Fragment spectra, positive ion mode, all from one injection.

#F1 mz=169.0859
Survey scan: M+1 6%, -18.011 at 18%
**++++ (above 50% of base peak)** 109.0645 [C7H9O+ (C2H4O2 lost)]
**+++ (20-50%)** 43.0177 [C2H3O+] 81.0696 [C6H9+ (C3H4O3 lost)] 123.0802 [C8H11O+ (CH2O2 lost)]
**++ (5-20%)** 95.0853 [C7H11+ (C2H2O3 lost)] 111.0438 [C6H7O2+ (C3H6O lost)] 127.0752 [C7H11O2+ (C2H2O lost)] 169.0855 [C9H13O3+ (precursor)]
**+ (below 5%)** 75.0258 79.0539 [C6H7+ (C3H6O3 lost)] 93.0363 95.0488 99.0802 109.1010 113.0594 123.1166
Result: C9H13O3+; most likely C9H12O3 as [M+H]+. No structure assigned. tR 13.1 min. CE 20.
Possible structures for C9H12O3 [M+H]+ (probability): 3-methyl-2-(3-oxobutyl)-2H-furan-5-one, CC(=O)CCC1OC(=O)C=C1C, p=0.27; 3,5-dimethyl-5-(2-oxopropyl)furan-2-one, CC(=O)CC1(C)C=C(C)C(=O)O1, p=0.14; CC(=O)CCC1=C(C)COC1=O (in silico), p=0.05; something else, p=0.54

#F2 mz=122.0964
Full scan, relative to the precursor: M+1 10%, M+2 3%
**++++ (above 50% of base peak)** 122.0962 [C8H12N+ (precursor)]
**+++ (20-50%)** 79.0540 [C6H7+ (C2H5N lost)]
**++ (5-20%)** 41.0385 [C3H5+ (C5H7N lost)] 53.0384 [C4H5+ (C4H7N lost)] 81.0697 [C6H9+ (C2H3N lost)] 106.0649 [C7H8N+ (CH4 lost)] 107.0727 [C7H9N+•]
**+ (below 5%)** 42.0337 [C2H4N+ (C6H8 lost)] 56.9646 65.0384 [C5H5+ (C3H7N lost)] 66.0462 77.0384 [C6H5+ (C2H7N lost)] 94.0650 95.0489
Result: C8H12N+; most likely C8H11N as [M+H]+. No structure assigned. tR 13.1 min. CE 45.
Possible structures for C8H11N [M+H]+ (probability): 2,4,6-Trimethylpyridine, Cc1cc(C)nc(C)c1, p=0.56; 2,3,6-trimethylpyridine, Cc1ccc(C)c(C)n1, p=0.05; something else, p=0.39

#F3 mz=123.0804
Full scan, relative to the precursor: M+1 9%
**++++ (above 50% of base peak)** 43.0177 [C2H3O+ (C6H8 lost)] 123.0801 [C8H11O+ (precursor)]
**+++ (20-50%)** 42.0337 55.0540 [C4H7+ (C4H4O lost)] 56.9646 67.0540 [C5H7+ (C3H4O lost)] 79.0540 [C6H7+ (C2H4O lost)] 80.0573 81.0696 [C6H9+ (C2H2O lost)]
**++ (5-20%)** 41.0384 [C3H5+ (C5H6O lost)] 53.0384 [C4H5+ (C4H6O lost)] 69.0333 [C4H5O+ (C4H6 lost)] 93.0697 [C7H9+ (CH2O lost)] 95.0489 [C6H7O+ (C2H4 lost)] 95.0852 [C7H11+ (CO lost)] 105.0695 [C8H9+ (H2O lost)] 107.0488 [C7H7O+ (CH4 lost)] 108.0566 [C7H8O+•]
Result: The ion is C8H11O+. tR 13.0 min. CE 45.

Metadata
Organism: Homo sapiens
MS platform: Thermo Orbitrap Fusion Lumos Tribrid
Material: CAR-T cells
Health: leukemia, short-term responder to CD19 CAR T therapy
Method: reversed-phase positive mode
Treatment: untreated control
Sample: outcome: Short term responders
Study: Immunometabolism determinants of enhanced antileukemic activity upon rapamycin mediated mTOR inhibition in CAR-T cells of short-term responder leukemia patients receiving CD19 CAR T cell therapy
